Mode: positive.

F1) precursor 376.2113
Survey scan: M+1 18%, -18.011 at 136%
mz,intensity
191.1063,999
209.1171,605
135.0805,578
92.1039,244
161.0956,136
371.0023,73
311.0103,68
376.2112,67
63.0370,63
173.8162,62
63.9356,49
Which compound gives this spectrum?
Composition C21H30NO5+; not identified further. Another ion of the same compound would help confirm this. RT 171 s. Energy setting: 30.
Peak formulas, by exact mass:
- 135.0805 C9H11O+
- 161.0956 C11H13O+
- 191.1063 C12H15O2+
- 209.1171 C12H17O3+
- 376.2112 C21H30NO5+ precursor

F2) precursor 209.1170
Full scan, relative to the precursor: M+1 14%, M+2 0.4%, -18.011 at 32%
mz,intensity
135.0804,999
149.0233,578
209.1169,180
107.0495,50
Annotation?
Composition C12H17O3+; not identified further. Possibly formed in the source. RT 192 s. Energy setting: 30.
Peak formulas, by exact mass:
- 107.0495 C7H7O+
- 135.0804 C9H11O+ loss of C3H6O2
- 209.1169 C12H17O3+ precursor

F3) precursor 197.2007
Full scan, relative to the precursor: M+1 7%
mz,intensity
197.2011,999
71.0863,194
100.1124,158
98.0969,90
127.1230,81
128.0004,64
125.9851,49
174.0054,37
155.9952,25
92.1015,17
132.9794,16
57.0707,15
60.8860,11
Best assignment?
Composition C12H25N2+; not identified further. RT 185 s. Energy setting: 30.
Peak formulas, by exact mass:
- 57.0707 C4H9+
- 71.0863 C5H11+
- 98.0969 C6H12N+ loss of C6H13N
- 100.1124 C6H14N+ loss of C6H11N
- 127.1230 C7H15N2+ loss of C5H10
- 197.2011 C12H25N2+ precursor

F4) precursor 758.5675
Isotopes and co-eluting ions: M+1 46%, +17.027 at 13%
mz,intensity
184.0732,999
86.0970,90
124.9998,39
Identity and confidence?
PC 34:2, C42H80NO8P, [M+H]+; phosphatidylcholine by its class-specific fragments. RT 188 s. Energy setting: 30.
Peak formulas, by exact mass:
- 86.0970 C5H12N+
- 184.0732 C5H15NO4P+

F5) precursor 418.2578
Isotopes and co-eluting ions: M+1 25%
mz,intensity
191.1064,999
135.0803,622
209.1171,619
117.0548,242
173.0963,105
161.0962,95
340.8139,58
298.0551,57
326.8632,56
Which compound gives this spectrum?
Ion C24H36NO5+, likely [M+NH4]+ of C24H32O5; structure open. Likely class: Benzene and substituted derivatives. RT 186 s. Energy setting: 30.
Peak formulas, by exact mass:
- 117.0548 C5H9O3+
- 135.0803 C9H11O+
- 161.0962 C11H13O+
- 173.0963 C12H13O+
- 191.1064 C12H15O2+
- 209.1171 C12H17O3+
Chance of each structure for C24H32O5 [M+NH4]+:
- CCCOCC(O)COc1ccc(C(C)(C)c2ccc(OCC3CO3)cc2)cc1 0.27
- CC(C)OCC(O)COc1ccc(C(C)(C)c2ccc(OCC3CO3)cc2)cc1 (in silico) 0.16
- something else 0.57

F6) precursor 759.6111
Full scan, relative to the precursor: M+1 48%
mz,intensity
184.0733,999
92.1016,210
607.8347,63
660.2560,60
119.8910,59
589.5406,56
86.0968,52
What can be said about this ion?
No annotation. RT 165 s. Energy setting: 30.

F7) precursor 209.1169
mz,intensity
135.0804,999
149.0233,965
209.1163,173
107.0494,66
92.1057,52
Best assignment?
Composition C12H17O3+; not identified further. Possibly formed in the source. RT 170 s. Energy setting: 30.
Peak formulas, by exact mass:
- 107.0494 C7H7O+
- 135.0804 C9H11O+ loss of C3H6O2
- 209.1163 C12H17O3+ precursor

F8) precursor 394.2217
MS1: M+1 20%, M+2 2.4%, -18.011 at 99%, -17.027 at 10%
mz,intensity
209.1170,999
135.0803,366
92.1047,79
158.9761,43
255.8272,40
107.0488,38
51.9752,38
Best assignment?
Bisphenol A bis(2,3-dihydroxypropyl) ether, CC(C)(c1ccc(OCC(O)CO)cc1)c1ccc(OCC(O)CO)cc1; C21H28O6, [M+NH4]+. No standard was run. Likely class: Benzene and substituted derivatives. RT 170 s. Energy setting: 30.
Peak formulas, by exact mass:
- 135.0803 C9H11O+
- 209.1170 C12H17O3+ (*C(C)(C)c1ccc(OCC(O)CO)cc1)
Chance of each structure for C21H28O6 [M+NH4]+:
- Bisphenol A bis(2,3-dihydroxypropyl) ether, CC(C)(c1ccc(OCC(O)CO)cc1)c1ccc(OCC(O)CO)cc1 0.92
- something else 0.08

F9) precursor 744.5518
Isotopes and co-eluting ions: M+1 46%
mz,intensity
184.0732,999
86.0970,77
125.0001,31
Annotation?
Composition C41H79NO8P+; not identified further. Likely class: Glycerophospholipids. RT 171 s. Energy setting: 30.
Peak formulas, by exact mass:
- 86.0970 C5H12N+
- 184.0732 C5H15NO4P+

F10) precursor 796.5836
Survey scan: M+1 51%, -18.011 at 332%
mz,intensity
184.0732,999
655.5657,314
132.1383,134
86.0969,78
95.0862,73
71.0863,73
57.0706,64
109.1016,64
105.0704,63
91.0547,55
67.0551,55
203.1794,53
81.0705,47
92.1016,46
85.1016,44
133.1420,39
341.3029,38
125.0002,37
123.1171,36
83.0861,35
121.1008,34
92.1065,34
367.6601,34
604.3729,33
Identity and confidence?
Composition C45H83NO8P+; not identified further. RT 190 s. Energy setting: 30.
Peak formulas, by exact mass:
- 57.0706 C4H9+
- 67.0551 C5H7+
- 71.0863 C5H11+
- 81.0705 C6H9+
- 85.1016 C6H13+
- 86.0969 C5H12N+
- 91.0547 C7H7+
- 95.0862 C7H11+
- 105.0704 C8H9+
- 109.1016 C8H13+
- 132.1383 C7H18NO+
- 184.0732 C5H15NO4P+
- 203.1794 C15H23+
- 655.5657 C43H75O4+

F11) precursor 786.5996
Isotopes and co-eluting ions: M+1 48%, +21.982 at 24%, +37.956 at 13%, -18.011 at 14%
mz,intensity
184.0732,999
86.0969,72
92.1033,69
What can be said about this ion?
Fragments are those of a phosphatidylcholine. Mass fits PC 36:2, C44H84NO8P, as [M+H]+. RT 192 s. Energy setting: 30.
Peak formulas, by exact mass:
- 86.0969 C5H12N+
- 184.0732 C5H15NO4P+

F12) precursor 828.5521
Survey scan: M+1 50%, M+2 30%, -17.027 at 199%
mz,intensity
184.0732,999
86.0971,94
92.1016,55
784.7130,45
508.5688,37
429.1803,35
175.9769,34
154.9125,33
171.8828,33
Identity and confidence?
phosphatidylcholine; PC 40:9; C48H78NO8P; [M+H]+. RT 165 s. Energy setting: 30.
Peak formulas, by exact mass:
- 86.0971 C5H12N+
- 184.0732 C5H15NO4P+

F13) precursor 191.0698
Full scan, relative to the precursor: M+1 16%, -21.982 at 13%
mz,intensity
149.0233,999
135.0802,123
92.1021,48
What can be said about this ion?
Composition C11H11O3+; not identified further. RT 188 s. Energy setting: 30.
Peak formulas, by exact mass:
- 135.0802 C9H11O+ loss of C2O2
- 149.0233 C8H5O3+ loss of C3H6

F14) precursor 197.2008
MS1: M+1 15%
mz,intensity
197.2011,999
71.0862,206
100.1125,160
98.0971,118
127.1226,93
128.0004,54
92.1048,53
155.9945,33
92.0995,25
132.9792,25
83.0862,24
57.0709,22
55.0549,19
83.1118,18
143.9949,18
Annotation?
Composition C12H25N2+; not identified further. RT 174 s. Energy setting: 30.
Peak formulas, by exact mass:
- 55.0549 C4H7+
- 57.0709 C4H9+
- 71.0862 C5H11+
- 83.0862 C6H11+
- 98.0971 C6H12N+ loss of C6H13N
- 100.1125 C6H14N+ loss of C6H11N
- 127.1226 C7H15N2+ loss of C5H10
- 197.2011 C12H25N2+ precursor

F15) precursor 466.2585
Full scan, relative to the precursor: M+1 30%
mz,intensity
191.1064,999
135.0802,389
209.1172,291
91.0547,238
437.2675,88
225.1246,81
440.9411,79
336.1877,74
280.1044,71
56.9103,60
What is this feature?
Ion C28H36NO5+, likely [M+NH4]+ of C28H32O5; structure open. Likely class: Benzene and substituted derivatives. RT 193 s. Energy setting: 30.
Peak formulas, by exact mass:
- 91.0547 C7H7+
- 135.0802 C9H11O+
- 191.1064 C12H15O2+
- 209.1172 C12H17O3+
Chance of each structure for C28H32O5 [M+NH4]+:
- CC(C)(c1ccc(OCC(O)COCc2ccccc2)cc1)c1ccc(OCC2CO2)cc1 (in silico) 0.19
- something else 0.81

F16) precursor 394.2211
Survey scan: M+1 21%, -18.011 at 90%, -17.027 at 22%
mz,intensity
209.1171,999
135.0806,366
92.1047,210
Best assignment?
Bisphenol A bis(2,3-dihydroxypropyl) ether, CC(C)(c1ccc(OCC(O)CO)cc1)c1ccc(OCC(O)CO)cc1; C21H28O6, [M+NH4]+. No standard was run. Likely class: Benzene and substituted derivatives. RT 183 s. Energy setting: 30.
Peak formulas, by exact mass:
- 135.0806 C9H11O+
- 209.1171 C12H17O3+ (*C(C)(C)c1ccc(OCC(O)CO)cc1)
Chance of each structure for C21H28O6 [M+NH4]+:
- Bisphenol A bis(2,3-dihydroxypropyl) ether, CC(C)(c1ccc(OCC(O)CO)cc1)c1ccc(OCC(O)CO)cc1 0.93
- something else 0.07

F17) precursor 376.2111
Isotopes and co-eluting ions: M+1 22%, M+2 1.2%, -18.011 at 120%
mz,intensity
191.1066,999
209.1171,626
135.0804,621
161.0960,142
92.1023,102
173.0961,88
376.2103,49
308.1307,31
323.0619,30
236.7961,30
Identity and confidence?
C21H26O5, seen as [M+NH4]+. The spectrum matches Bisphenol A (2,3-dihydroxypropyl) glycidyl ether, CC(C)(c1ccc(OCC(O)CO)cc1)c1ccc(OCC2CO2)cc1 (MSI level 2). RT 190 s. Energy setting: 30.
Peak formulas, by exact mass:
- 135.0804 C9H11O+
- 161.0960 C11H13O+
- 173.0961 C12H13O+
- 191.1066 C12H15O2+ (*C(C)(C)c1ccc(OCC2CO2)cc1)
- 209.1171 C12H17O3+ (*C(C)(C)c1ccc(OCC(O)CO)cc1)
- 376.2103 C21H30NO5+ precursor

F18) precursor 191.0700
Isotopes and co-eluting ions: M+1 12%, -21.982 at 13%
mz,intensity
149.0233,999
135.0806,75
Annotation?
Composition C11H11O3+; not identified further. RT 165 s. Energy setting: 30.
Peak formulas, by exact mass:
- 135.0806 C9H11O+ loss of C2O2
- 149.0233 C8H5O3+ loss of C3H6

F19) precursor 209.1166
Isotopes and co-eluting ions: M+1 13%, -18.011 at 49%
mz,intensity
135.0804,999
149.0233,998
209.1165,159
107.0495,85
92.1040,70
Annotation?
Composition C12H17O3+; not identified further. Possibly formed in the source. RT 183 s. Energy setting: 30.
Peak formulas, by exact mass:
- 107.0495 C7H7O+
- 135.0804 C9H11O+ loss of C3H6O2
- 209.1165 C12H17O3+ precursor

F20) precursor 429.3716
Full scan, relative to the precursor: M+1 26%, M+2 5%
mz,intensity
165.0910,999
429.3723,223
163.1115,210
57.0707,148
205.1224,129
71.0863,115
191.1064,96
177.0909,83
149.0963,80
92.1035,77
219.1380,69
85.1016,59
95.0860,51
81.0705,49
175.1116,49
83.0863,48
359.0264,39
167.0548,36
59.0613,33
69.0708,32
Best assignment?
Composition C29H49O2+; not identified further. Likely class: Prenol lipids. RT 184 s. Energy setting: 30.
Peak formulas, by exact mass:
- 57.0707 C4H9+
- 71.0863 C5H11+
- 81.0705 C6H9+
- 83.0863 C6H11+
- 85.1016 C6H13+
- 95.0860 C7H11+
- 149.0963 C10H13O+
- 163.1115 C11H15O+
- 165.0910 C10H13O2+
- 175.1116 C12H15O+
- 177.0909 C11H13O2+
- 191.1064 C12H15O2+
- 205.1224 C13H17O2+
- 219.1380 C14H19O2+
- 429.3723 C29H49O2+ precursor
Chance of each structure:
- Cc1c(C)c2c(c(C)c1O)C=CC(C)(CCCC(C)CCCC(C)CCCC(C)C)O2 as [M+H]+ 0.12
- Tocopherylquinone, CC1=C(C)C(=O)C(CCC(C)(O)CCCC(C)CCCC(C)CCCC(C)C)=C(C)C1=O as [M+H-H2O]+ 0.09
- Cc1c(C)c2c(c(C)c1O)CCC(C)(CCCC(C)CCCC(C)CCCC(C)(C)O)O2 as [M+H-H2O]+ 0.04
- 13-hydroxy-alpha-tocopherol, Cc1c(C)c2c(c(C)c1O)CCC(C)(CCCC(C)CCCC(C)CCCC(C)CO)O2 as [M+H-H2O]+ 0.03
- something else 0.72

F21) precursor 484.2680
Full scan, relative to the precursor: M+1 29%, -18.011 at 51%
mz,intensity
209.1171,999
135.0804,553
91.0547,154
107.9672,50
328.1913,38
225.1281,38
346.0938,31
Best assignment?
Ion C28H38NO6+, likely [M+NH4]+ of C28H34O6; structure open. Likely class: Benzene and substituted derivatives. RT 190 s. Energy setting: 30.
Peak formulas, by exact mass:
- 91.0547 C7H7+
- 135.0804 C9H11O+
- 209.1171 C12H17O3+
Chance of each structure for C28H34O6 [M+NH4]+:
- CC(C)(c1ccc(OCC(O)CO)cc1)c1ccc(OCC(O)COCc2ccccc2)cc1 (in silico) 0.22
- something else 0.78

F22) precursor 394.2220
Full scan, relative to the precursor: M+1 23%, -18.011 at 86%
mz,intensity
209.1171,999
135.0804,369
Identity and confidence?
Bisphenol A bis(2,3-dihydroxypropyl) ether, CC(C)(c1ccc(OCC(O)CO)cc1)c1ccc(OCC(O)CO)cc1; C21H28O6, [M+NH4]+. No standard was run. Likely class: Benzene and substituted derivatives. RT 192 s. Energy setting: 30.
Peak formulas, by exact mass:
- 135.0804 C9H11O+
- 209.1171 C12H17O3+ (*C(C)(C)c1ccc(OCC(O)CO)cc1)
Chance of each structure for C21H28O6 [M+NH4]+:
- Bisphenol A bis(2,3-dihydroxypropyl) ether, CC(C)(c1ccc(OCC(O)CO)cc1)c1ccc(OCC(O)CO)cc1 0.93
- something else 0.07

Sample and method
Organism or sample type: Homo sapiens
Instrument: Thermo Q Exactive Orbitrap
Extract: MeOH:MeCN:H2O (5:3:2)
Method: lipidomics, positive mode
Material: cultured CD34+-derived reticulocytes
Title: Complete absence of GLUT1 does not impair human terminal erythroid differentiation
